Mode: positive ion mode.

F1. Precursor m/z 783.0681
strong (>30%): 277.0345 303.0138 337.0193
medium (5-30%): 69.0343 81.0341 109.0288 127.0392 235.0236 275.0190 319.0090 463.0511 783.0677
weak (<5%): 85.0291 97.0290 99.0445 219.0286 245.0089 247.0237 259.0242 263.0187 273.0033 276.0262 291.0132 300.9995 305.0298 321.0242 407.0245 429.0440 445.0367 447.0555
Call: The ion is C34H23O22+. Likely class: Tannins. It comes off at 256 s.
Peak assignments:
m/z 783.0677 C34H23O22+ (precursor)
m/z 463.0511 C20H15O13+
m/z 337.0193 C14H9O10+
m/z 277.0345 C13H9O7+
m/z 275.0190 C13H7O7+
m/z 235.0236 C11H7O6+
m/z 127.0392 C6H7O3+
m/z 109.0288 C6H5O2+
m/z 81.0341 C5H5O+
m/z 69.0343 C4H5O+

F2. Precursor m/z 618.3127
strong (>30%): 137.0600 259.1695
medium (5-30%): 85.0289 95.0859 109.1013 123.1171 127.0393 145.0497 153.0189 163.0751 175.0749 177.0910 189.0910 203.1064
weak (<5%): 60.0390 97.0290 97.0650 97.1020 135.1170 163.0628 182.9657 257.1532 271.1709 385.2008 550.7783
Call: Ion C29H48NO13+, likely [M+NH4]+ of C29H44O13; structure open. It comes off at 255 s.
Peak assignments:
m/z 259.1695 C17H23O2+
m/z 203.1064 C13H15O2+
m/z 189.0910 C12H13O2+
m/z 177.0910 C11H13O2+
m/z 175.0749 C11H11O2+
m/z 163.0751 C10H11O2+
m/z 153.0189 C7H5O4+
m/z 145.0497 C6H9O4+
m/z 137.0600 C8H9O2+
m/z 135.1170 C10H15+
m/z 127.0393 C6H7O3+
m/z 123.1171 C9H15+
m/z 109.1013 C8H13+
m/z 97.0290 C5H5O2+
m/z 95.0859 C7H11+
m/z 85.0289 C4H5O2+

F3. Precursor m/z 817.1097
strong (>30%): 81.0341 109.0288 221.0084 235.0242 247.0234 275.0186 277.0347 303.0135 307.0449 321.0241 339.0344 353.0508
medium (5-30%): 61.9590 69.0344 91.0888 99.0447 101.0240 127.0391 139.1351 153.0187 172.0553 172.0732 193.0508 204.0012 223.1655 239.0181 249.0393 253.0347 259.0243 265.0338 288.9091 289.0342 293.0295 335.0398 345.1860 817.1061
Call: The ion is C35H29O23+. Likely class: Tannins. It comes off at 256 s.
Peak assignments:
m/z 817.1061 C35H29O23+ (precursor)
m/z 353.0508 C15H13O10+
m/z 339.0344 C14H11O10+
m/z 335.0398 C15H11O9+
m/z 321.0241 C14H9O9+
m/z 307.0449 C14H11O8+
m/z 293.0295 C13H9O8+
m/z 289.0342 C14H9O7+
m/z 277.0347 C13H9O7+
m/z 275.0186 C13H7O7+
m/z 265.0338 C12H9O7+
m/z 259.0243 C13H7O6+
m/z 253.0347 C11H9O7+
m/z 249.0393 C12H9O6+
m/z 247.0234 C12H7O6+
m/z 239.0181 C10H7O7+
m/z 235.0242 C11H7O6+
m/z 153.0187 C7H5O4+
m/z 127.0391 C6H7O3+
m/z 109.0288 C6H5O2+
m/z 101.0240 C4H5O3+
m/z 99.0447 C5H7O2+
m/z 81.0341 C5H5O+
m/z 69.0344 C4H5O+

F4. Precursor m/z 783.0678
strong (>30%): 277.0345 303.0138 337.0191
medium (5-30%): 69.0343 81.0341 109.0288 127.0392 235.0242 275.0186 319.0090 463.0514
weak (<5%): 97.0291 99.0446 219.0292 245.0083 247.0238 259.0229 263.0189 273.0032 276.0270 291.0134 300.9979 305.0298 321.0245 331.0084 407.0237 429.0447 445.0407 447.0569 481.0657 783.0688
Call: The ion is C34H23O22+. Likely class: Tannins. It comes off at 254 s.
Peak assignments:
m/z 783.0688 C34H23O22+ (precursor)
m/z 463.0514 C20H15O13+
m/z 337.0191 C14H9O10+
m/z 277.0345 C13H9O7+
m/z 275.0186 C13H7O7+
m/z 235.0242 C11H7O6+
m/z 127.0392 C6H7O3+
m/z 109.0288 C6H5O2+
m/z 81.0341 C5H5O+
m/z 69.0343 C4H5O+

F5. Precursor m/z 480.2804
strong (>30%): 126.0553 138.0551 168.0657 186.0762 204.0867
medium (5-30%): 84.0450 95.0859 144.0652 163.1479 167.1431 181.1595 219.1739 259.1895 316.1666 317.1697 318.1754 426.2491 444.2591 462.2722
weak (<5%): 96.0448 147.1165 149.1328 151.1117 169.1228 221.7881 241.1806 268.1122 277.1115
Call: Ion C22H42NO10+, likely [M+H]+ of C22H41NO10; structure open. It comes off at 258 s.
Peak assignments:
m/z 462.2722 C22H40NO9+
m/z 444.2591 C22H38NO8+
m/z 426.2491 C22H36NO7+
m/z 259.1895 C14H27O4+
m/z 241.1806 C14H25O3+
m/z 219.1739 C15H23O+
m/z 204.0867 C8H14NO5+
m/z 186.0762 C8H12NO4+
m/z 181.1595 C12H21O+
m/z 169.1228 C10H17O2+
m/z 168.0657 C8H10NO3+
m/z 167.1431 C11H19O+
m/z 163.1479 C12H19+
m/z 151.1117 C10H15O+
m/z 149.1328 C11H17+
m/z 144.0652 C6H10NO3+
m/z 138.0551 C7H8NO2+
m/z 126.0553 C6H8NO2+
m/z 96.0448 C5H6NO+
m/z 95.0859 C7H11+
m/z 84.0450 C4H6NO+

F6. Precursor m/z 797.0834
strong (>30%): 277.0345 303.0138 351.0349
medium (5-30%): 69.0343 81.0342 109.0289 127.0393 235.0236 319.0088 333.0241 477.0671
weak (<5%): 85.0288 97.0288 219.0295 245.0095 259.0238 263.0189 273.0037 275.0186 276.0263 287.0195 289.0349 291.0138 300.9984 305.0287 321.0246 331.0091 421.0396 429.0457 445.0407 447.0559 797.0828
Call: The ion is C35H25O22+. Likely class: Tannins. It comes off at 256 s.
Peak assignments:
m/z 797.0828 C35H25O22+ (precursor)
m/z 477.0671 C21H17O13+
m/z 351.0349 C15H11O10+
m/z 333.0241 C15H9O9+
m/z 277.0345 C13H9O7+
m/z 275.0186 C13H7O7+
m/z 235.0236 C11H7O6+
m/z 127.0393 C6H7O3+
m/z 109.0289 C6H5O2+
m/z 81.0342 C5H5O+
m/z 69.0343 C4H5O+

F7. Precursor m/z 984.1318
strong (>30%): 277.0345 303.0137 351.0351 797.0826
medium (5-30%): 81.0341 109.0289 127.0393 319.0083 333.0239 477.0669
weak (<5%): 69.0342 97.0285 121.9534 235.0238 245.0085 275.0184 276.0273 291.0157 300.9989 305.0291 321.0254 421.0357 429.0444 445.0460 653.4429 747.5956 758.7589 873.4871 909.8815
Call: The ion is C42H34NO27+. Likely class: Tannins. It comes off at 255 s.
Possible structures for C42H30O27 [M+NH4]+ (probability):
COC(=O)C(=O)CC1C(=O)OC2C3COC(=O)c4cc(O)c(O)c(O)c4-c4c(cc(O)c(O)c4O)C(=O)OC2C(OC(=O)c2cc(O)c(O)c4c2C1C(=O)O4)C(OC(=O)c1cc(O)c(O)c(O)c1)O3 0.08
COC(=O)C1(O)C(=O)C2=C3C(=O)OC(C2O)C(C2OC(=O)c4cc(O)c(O)c(O)c4-c4c(cc(O)c(O)c4O)C(=O)OCC2OC(=O)c2cc(O)c(O)c(O)c2)OC(=O)c2cc(O)c(O)c(O)c2C31 0.04
not listed 0.88
Peak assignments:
m/z 797.0826 C35H25O22+
m/z 477.0669 C21H17O13+
m/z 351.0351 C15H11O10+
m/z 333.0239 C15H9O9+
m/z 277.0345 C13H9O7+
m/z 235.0238 C11H7O6+
m/z 127.0393 C6H7O3+
m/z 109.0289 C6H5O2+
m/z 81.0341 C5H5O+

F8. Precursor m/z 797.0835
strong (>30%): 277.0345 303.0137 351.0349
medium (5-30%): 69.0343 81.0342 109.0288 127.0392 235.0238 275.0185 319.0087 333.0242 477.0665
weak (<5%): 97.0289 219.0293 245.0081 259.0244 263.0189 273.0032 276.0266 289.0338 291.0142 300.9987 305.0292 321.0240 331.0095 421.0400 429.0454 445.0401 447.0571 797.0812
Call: The ion is C35H25O22+. Likely class: Tannins. It comes off at 255 s.
Peak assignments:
m/z 797.0812 C35H25O22+ (precursor)
m/z 477.0665 C21H17O13+
m/z 351.0349 C15H11O10+
m/z 333.0242 C15H9O9+
m/z 277.0345 C13H9O7+
m/z 275.0185 C13H7O7+
m/z 235.0238 C11H7O6+
m/z 127.0392 C6H7O3+
m/z 109.0288 C6H5O2+
m/z 81.0342 C5H5O+
m/z 69.0343 C4H5O+

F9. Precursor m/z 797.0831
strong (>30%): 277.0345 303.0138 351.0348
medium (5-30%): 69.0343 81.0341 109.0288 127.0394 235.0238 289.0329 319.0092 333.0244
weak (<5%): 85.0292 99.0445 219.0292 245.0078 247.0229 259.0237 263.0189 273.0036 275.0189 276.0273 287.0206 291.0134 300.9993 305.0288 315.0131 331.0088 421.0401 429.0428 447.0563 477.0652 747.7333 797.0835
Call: The ion is C35H25O22+. Likely class: Tannins. It comes off at 259 s.
Peak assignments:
m/z 797.0835 C35H25O22+ (precursor)
m/z 351.0348 C15H11O10+
m/z 333.0244 C15H9O9+
m/z 305.0288 C14H9O8+
m/z 277.0345 C13H9O7+
m/z 275.0189 C13H7O7+
m/z 235.0238 C11H7O6+
m/z 127.0394 C6H7O3+
m/z 109.0288 C6H5O2+
m/z 81.0341 C5H5O+
m/z 69.0343 C4H5O+

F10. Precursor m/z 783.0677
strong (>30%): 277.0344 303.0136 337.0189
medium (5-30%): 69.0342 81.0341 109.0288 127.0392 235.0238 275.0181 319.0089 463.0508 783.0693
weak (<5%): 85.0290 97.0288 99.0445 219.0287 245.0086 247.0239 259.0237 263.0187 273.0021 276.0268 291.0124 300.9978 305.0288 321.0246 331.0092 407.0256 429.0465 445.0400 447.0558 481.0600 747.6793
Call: The ion is C34H23O22+. Likely class: Tannins. It comes off at 258 s.
Peak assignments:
m/z 783.0693 C34H23O22+ (precursor)
m/z 463.0508 C20H15O13+
m/z 337.0189 C14H9O10+
m/z 277.0344 C13H9O7+
m/z 275.0181 C13H7O7+
m/z 235.0238 C11H7O6+
m/z 219.0287 C11H7O5+
m/z 127.0392 C6H7O3+
m/z 109.0288 C6H5O2+
m/z 81.0341 C5H5O+
m/z 69.0342 C4H5O+

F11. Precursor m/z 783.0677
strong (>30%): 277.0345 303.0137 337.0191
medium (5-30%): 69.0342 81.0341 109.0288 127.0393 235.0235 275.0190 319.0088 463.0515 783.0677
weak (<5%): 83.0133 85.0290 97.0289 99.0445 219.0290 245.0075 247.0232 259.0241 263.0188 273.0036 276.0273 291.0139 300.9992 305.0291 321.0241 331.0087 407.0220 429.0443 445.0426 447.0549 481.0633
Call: The ion is C34H23O22+. Likely class: Tannins. It comes off at 259 s.
Peak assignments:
m/z 783.0677 C34H23O22+ (precursor)
m/z 463.0515 C20H15O13+
m/z 337.0191 C14H9O10+
m/z 277.0345 C13H9O7+
m/z 275.0190 C13H7O7+
m/z 235.0235 C11H7O6+
m/z 219.0290 C11H7O5+
m/z 127.0393 C6H7O3+
m/z 109.0288 C6H5O2+
m/z 81.0341 C5H5O+
m/z 69.0342 C4H5O+

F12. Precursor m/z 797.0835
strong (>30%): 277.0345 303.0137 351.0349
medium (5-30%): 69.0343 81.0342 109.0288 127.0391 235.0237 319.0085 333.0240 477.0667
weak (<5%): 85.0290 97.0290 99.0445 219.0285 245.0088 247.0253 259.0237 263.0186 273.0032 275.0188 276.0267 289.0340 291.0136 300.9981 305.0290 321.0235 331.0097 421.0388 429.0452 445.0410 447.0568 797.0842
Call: The ion is C35H25O22+. Likely class: Tannins. It comes off at 254 s.
Peak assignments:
m/z 797.0842 C35H25O22+ (precursor)
m/z 477.0667 C21H17O13+
m/z 351.0349 C15H11O10+
m/z 333.0240 C15H9O9+
m/z 277.0345 C13H9O7+
m/z 275.0188 C13H7O7+
m/z 235.0237 C11H7O6+
m/z 127.0391 C6H7O3+
m/z 109.0288 C6H5O2+
m/z 81.0342 C5H5O+
m/z 69.0343 C4H5O+

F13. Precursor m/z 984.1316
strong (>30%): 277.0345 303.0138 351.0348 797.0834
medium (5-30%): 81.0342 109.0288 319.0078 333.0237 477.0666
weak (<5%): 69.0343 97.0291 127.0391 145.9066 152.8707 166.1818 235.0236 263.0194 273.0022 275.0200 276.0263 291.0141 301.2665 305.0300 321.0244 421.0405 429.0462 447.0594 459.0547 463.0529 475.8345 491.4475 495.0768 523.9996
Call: The ion is C42H34NO27+. Likely class: Tannins. It comes off at 256 s.
Possible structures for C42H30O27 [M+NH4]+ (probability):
COC(=O)C(=O)CC1C(=O)OC2C3COC(=O)c4cc(O)c(O)c(O)c4-c4c(cc(O)c(O)c4O)C(=O)OC2C(OC(=O)c2cc(O)c(O)c4c2C1C(=O)O4)C(OC(=O)c1cc(O)c(O)c(O)c1)O3 0.08
COC(=O)C1(O)C(=O)C2=C3C(=O)OC(C2O)C(C2OC(=O)c4cc(O)c(O)c(O)c4-c4c(cc(O)c(O)c4O)C(=O)OCC2OC(=O)c2cc(O)c(O)c(O)c2)OC(=O)c2cc(O)c(O)c(O)c2C31 0.04
not listed 0.88
Peak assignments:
m/z 797.0834 C35H25O22+
m/z 477.0666 C21H17O13+
m/z 351.0348 C15H11O10+
m/z 333.0237 C15H9O9+
m/z 305.0300 C14H9O8+
m/z 277.0345 C13H9O7+
m/z 127.0391 C6H7O3+
m/z 109.0288 C6H5O2+
m/z 81.0342 C5H5O+

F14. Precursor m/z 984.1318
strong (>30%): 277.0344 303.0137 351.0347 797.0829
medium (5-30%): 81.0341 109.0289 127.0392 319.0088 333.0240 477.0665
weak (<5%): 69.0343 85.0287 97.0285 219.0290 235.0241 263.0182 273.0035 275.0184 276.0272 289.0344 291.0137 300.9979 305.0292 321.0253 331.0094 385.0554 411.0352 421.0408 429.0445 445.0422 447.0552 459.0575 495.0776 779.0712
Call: The ion is C42H34NO27+. Likely class: Tannins. It comes off at 257 s.
Possible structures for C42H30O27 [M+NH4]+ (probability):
COC(=O)C(=O)CC1C(=O)OC2C3COC(=O)c4cc(O)c(O)c(O)c4-c4c(cc(O)c(O)c4O)C(=O)OC2C(OC(=O)c2cc(O)c(O)c4c2C1C(=O)O4)C(OC(=O)c1cc(O)c(O)c(O)c1)O3 0.08
COC(=O)C1(O)C(=O)C2=C3C(=O)OC(C2O)C(C2OC(=O)c4cc(O)c(O)c(O)c4-c4c(cc(O)c(O)c4O)C(=O)OCC2OC(=O)c2cc(O)c(O)c(O)c2)OC(=O)c2cc(O)c(O)c(O)c2C31 0.04
not listed 0.88
Peak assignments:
m/z 797.0829 C35H25O22+
m/z 477.0665 C21H17O13+
m/z 351.0347 C15H11O10+
m/z 333.0240 C15H9O9+
m/z 277.0344 C13H9O7+
m/z 127.0392 C6H7O3+
m/z 109.0289 C6H5O2+
m/z 81.0341 C5H5O+
m/z 69.0343 C4H5O+

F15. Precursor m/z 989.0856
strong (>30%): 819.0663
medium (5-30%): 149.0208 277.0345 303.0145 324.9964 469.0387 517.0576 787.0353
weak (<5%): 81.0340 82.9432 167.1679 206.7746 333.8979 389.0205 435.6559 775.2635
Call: The ion is C42H30NaO27+. Likely class: Tannins. This ion alone may not settle the call. It comes off at 257 s.
Peak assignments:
m/z 277.0345 C13H9O7+
m/z 149.0208 C6H6NaO3+
m/z 81.0340 C5H5O+

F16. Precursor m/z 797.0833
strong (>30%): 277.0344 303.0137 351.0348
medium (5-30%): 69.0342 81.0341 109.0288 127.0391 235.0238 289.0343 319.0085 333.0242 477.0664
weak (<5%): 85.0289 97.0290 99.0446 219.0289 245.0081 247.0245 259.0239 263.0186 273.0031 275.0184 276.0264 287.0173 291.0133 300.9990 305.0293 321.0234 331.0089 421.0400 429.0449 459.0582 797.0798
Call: The ion is C35H25O22+. Likely class: Tannins. It comes off at 257 s.
Peak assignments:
m/z 797.0798 C35H25O22+ (precursor)
m/z 477.0664 C21H17O13+
m/z 351.0348 C15H11O10+
m/z 333.0242 C15H9O9+
m/z 305.0293 C14H9O8+
m/z 289.0343 C14H9O7+
m/z 277.0344 C13H9O7+
m/z 275.0184 C13H7O7+
m/z 235.0238 C11H7O6+
m/z 127.0391 C6H7O3+
m/z 109.0288 C6H5O2+
m/z 81.0341 C5H5O+
m/z 69.0342 C4H5O+

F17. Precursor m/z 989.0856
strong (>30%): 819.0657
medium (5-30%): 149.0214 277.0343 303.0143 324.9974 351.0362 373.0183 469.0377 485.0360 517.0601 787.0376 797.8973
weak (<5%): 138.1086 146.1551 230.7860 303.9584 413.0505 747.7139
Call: The ion is C42H30NaO27+. Likely class: Tannins. This ion alone may not settle the call. It comes off at 259 s.
Peak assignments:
m/z 787.0376 C34H20NaO21+
m/z 469.0377 C20H14NaO12+
m/z 413.0505 C20H13O10+
m/z 351.0362 C15H11O10+
m/z 277.0343 C13H9O7+
m/z 149.0214 C6H6NaO3+

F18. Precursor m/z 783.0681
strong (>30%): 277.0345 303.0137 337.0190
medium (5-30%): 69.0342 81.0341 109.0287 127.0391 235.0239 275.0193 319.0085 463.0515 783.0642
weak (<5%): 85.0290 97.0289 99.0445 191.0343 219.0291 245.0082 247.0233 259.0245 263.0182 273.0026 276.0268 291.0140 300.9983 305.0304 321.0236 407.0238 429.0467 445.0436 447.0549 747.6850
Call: The ion is C34H23O22+. Likely class: Tannins. It comes off at 257 s.
Peak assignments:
m/z 783.0642 C34H23O22+ (precursor)
m/z 463.0515 C20H15O13+
m/z 337.0190 C14H9O10+
m/z 277.0345 C13H9O7+
m/z 275.0193 C13H7O7+
m/z 235.0239 C11H7O6+
m/z 127.0391 C6H7O3+
m/z 109.0287 C6H5O2+
m/z 81.0341 C5H5O+
m/z 69.0342 C4H5O+

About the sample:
Species: Geranium maculatum
Mass spectrometer: Orbitrap Fusion
Setting: botanical garden, adult live plants
Material: leaf
Study: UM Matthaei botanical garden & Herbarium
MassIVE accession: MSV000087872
